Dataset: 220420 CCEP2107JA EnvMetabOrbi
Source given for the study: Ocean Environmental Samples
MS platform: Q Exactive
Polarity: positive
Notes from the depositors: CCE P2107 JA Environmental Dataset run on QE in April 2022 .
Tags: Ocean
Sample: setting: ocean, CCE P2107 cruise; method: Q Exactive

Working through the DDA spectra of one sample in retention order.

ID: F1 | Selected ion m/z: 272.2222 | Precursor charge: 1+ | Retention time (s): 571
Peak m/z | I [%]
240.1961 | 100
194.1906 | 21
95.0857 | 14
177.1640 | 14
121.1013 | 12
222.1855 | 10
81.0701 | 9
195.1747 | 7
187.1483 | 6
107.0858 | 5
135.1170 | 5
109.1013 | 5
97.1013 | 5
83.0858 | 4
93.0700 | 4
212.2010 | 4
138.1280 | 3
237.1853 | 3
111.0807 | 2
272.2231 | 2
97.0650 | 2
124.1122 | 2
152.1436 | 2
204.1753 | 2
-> The ion is C15H30NO3+.
Fragment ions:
  81.0701: C6H9+
  83.0858: C6H11+
  95.0857: C7H11+
  97.1013: C7H13+
  107.0858: C8H11+
  109.1013: C8H13+
  121.1013: C9H13+
  135.1170: C10H15+
  177.1640: C13H21+ (loss of C2H9NO3)
  187.1483: C14H19+ (loss of CH11NO3)
  194.1906: C13H24N+ (loss of C2H6O3)
  195.1747: C13H23O+ (loss of C2H7NO2)
  222.1855: C14H24NO+ (loss of CH6O2)
  240.1961: C14H26NO2+ (loss of CH4O)
  272.2231: precursor

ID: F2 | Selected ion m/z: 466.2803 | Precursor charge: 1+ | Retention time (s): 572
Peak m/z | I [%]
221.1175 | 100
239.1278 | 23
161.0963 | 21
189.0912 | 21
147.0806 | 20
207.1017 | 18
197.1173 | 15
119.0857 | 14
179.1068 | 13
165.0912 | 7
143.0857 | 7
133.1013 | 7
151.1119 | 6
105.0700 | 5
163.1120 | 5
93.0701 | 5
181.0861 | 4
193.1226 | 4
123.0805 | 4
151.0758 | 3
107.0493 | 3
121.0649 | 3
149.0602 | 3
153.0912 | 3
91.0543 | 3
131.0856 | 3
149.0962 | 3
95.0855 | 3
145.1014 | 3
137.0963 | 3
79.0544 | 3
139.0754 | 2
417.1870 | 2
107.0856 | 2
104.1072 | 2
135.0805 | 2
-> C25H40NO7+; most likely C25H36O7 as [M+NH4]+. No structure assigned.
Fragment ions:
  93.0701: C7H9+
  105.0700: C8H9+
  119.0857: C9H11+
  133.1013: C10H13+
  143.0857: C11H11+
  147.0806: C10H11O+
  151.1119: C10H15O+
  161.0963: C11H13O+
  163.1120: C11H15O+
  165.0912: C10H13O2+
  179.1068: C11H15O2+
  181.0861: C10H13O3+
  189.0912: C12H13O2+
  197.1173: C11H17O3+
  207.1017: C12H15O3+
  221.1175: C13H17O3+
  239.1278: C13H19O4+

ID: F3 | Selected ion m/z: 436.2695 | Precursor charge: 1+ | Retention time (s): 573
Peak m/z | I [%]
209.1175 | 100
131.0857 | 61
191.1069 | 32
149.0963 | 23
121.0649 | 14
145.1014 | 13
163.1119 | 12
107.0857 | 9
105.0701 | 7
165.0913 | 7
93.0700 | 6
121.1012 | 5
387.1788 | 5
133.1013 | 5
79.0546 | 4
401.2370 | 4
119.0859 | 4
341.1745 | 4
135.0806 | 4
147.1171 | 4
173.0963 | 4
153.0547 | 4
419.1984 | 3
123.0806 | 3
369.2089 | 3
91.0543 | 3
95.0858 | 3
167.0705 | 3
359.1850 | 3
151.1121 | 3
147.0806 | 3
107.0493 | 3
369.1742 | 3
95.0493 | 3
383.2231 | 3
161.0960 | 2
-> C24H38NO6+; most likely C24H34O6 as [M+NH4]+. No structure assigned.
Fragment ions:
  79.0546: C6H7+
  93.0700: C7H9+
  105.0701: C8H9+
  107.0857: C8H11+
  119.0859: C9H11+
  121.0649: C8H9O+
  121.1012: C9H13+
  131.0857: C10H11+
  133.1013: C10H13+
  145.1014: C11H13+
  149.0963: C10H13O+
  163.1119: C11H15O+
  165.0913: C10H13O2+
  191.1069: C12H15O2+
  209.1175: C12H17O3+
  341.1745: C21H25O4+ (loss of C3H13NO2)

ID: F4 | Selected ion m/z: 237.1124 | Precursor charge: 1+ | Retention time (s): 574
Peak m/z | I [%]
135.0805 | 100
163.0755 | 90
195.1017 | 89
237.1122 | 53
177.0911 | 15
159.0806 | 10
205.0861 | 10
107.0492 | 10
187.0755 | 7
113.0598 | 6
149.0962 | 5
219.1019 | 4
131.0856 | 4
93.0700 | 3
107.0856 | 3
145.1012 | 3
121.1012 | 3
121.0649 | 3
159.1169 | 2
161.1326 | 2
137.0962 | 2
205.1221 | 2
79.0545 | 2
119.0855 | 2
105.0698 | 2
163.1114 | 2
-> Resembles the [M+H]+ spectrum of 1-acetyl-2,4-dimethoxybenzene (COc1ccc(C(C)=O)c(OC)c1, m/z 181.0859); the precursor differs by +C3H4O. That gives C13H16O4 ([M+H]+). The link is tentative.
Fragment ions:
  105.0698: C8H9+
  107.0492: C7H7O+
  121.0649: C8H9O+
  135.0805: C9H11O+
  159.0806: C11H11O+ (loss of C2H6O3)
  163.0755: C10H11O2+ (loss of C3H6O2)
  177.0911: C11H13O2+ (loss of C2H4O2)
  187.0755: C12H11O2+ (loss of CH6O2)
  195.1017: C11H15O3+ (loss of C2H2O)
  219.1019: C13H15O3+ (loss of H2O)
  237.1122: precursor

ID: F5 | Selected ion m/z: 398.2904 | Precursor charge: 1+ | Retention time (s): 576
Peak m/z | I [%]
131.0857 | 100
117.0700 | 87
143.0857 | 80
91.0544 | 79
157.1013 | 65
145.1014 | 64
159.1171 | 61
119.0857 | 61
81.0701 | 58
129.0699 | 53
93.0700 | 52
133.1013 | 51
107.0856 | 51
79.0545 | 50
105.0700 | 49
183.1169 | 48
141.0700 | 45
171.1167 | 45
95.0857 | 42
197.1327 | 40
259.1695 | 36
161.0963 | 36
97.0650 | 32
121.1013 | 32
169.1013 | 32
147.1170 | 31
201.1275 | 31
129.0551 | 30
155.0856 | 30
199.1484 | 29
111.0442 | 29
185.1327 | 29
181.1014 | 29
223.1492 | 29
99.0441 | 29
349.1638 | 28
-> The ion is C22H40NO5+.
Fragment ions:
  79.0545: C6H7+
  81.0701: C6H9+
  91.0544: C7H7+
  93.0700: C7H9+
  95.0857: C7H11+
  97.0650: C6H9O+
  99.0441: C5H7O2+
  105.0700: C8H9+
  107.0856: C8H11+
  111.0442: C6H7O2+
  117.0700: C9H9+
  119.0857: C9H11+
  121.1013: C9H13+
  129.0551: C6H9O3+
  129.0699: C10H9+
  131.0857: C10H11+
  133.1013: C10H13+
  141.0700: C11H9+
  143.0857: C11H11+
  145.1014: C11H13+
  147.1170: C11H15+
  155.0856: C12H11+
  157.1013: C12H13+
  159.1171: C12H15+
  161.0963: C11H13O+
  169.1013: C13H13+
  171.1167: C13H15+
  181.1014: C14H13+
  183.1169: C14H15+
  185.1327: C14H17+
  197.1327: C15H17+
  199.1484: C15H19+
  201.1275: C14H17O+

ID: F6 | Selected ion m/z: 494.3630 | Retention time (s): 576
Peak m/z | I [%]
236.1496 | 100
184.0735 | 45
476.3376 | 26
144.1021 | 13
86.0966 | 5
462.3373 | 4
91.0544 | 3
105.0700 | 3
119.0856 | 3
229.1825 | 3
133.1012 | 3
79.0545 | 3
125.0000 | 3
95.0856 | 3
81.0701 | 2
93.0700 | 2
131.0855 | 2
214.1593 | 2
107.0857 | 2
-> No confident match or formula.

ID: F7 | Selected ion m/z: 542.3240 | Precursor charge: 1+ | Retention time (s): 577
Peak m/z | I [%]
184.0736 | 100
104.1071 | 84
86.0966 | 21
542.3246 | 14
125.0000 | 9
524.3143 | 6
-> [M+H]+ of LPC 20:5, C28H48NO7P (rule-based lipid annotation).
Fragment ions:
  86.0966: C5H12N+
  104.1071: C5H14NO+
  125.0000: C2H6O4P+
  184.0736: C5H15NO4P+
  524.3143: C28H47NO6P+ (loss of H2O)
  542.3246: precursor

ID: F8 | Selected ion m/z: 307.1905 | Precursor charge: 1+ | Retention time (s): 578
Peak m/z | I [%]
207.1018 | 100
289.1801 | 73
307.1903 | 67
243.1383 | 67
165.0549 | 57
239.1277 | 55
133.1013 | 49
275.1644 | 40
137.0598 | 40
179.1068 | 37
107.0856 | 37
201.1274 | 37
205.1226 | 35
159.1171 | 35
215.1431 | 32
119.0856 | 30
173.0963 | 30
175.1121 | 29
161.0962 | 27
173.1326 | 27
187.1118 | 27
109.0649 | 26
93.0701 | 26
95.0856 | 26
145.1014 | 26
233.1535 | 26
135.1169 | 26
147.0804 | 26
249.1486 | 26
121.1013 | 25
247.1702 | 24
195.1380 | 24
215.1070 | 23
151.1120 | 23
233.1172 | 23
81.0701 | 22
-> The ion is C18H27O4+.
Fragment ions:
  81.0701: C6H9+
  93.0701: C7H9+
  95.0856: C7H11+
  107.0856: C8H11+
  109.0649: C7H9O+
  119.0856: C9H11+
  121.1013: C9H13+
  133.1013: C10H13+
  135.1169: C10H15+
  137.0598: C8H9O2+
  145.1014: C11H13+
  147.0804: C10H11O+
  151.1120: C10H15O+
  159.1171: C12H15+
  161.0962: C11H13O+
  165.0549: C9H9O3+
  173.0963: C12H13O+
  173.1326: C13H17+
  175.1121: C12H15O+
  179.1068: C11H15O2+
  187.1118: C13H15O+
  195.1380: C12H19O2+
  201.1274: C14H17O+
  205.1226: C13H17O2+
  207.1018: C12H15O3+
  215.1431: C15H19O+ (loss of C3H8O3)
  233.1172: C14H17O3+ (loss of C4H10O)
  233.1535: C15H21O2+ (loss of C3H6O2)
  239.1277: C13H19O4+ (loss of C5H8)
  243.1383: C16H19O2+ (loss of C2H8O2)
  247.1702: C16H23O2+ (loss of C2H4O2)
  249.1486: C15H21O3+ (loss of C3H6O)
  275.1644: C17H23O3+ (loss of CH4O)
  289.1801: C18H25O3+ (loss of H2O)
  307.1903: precursor
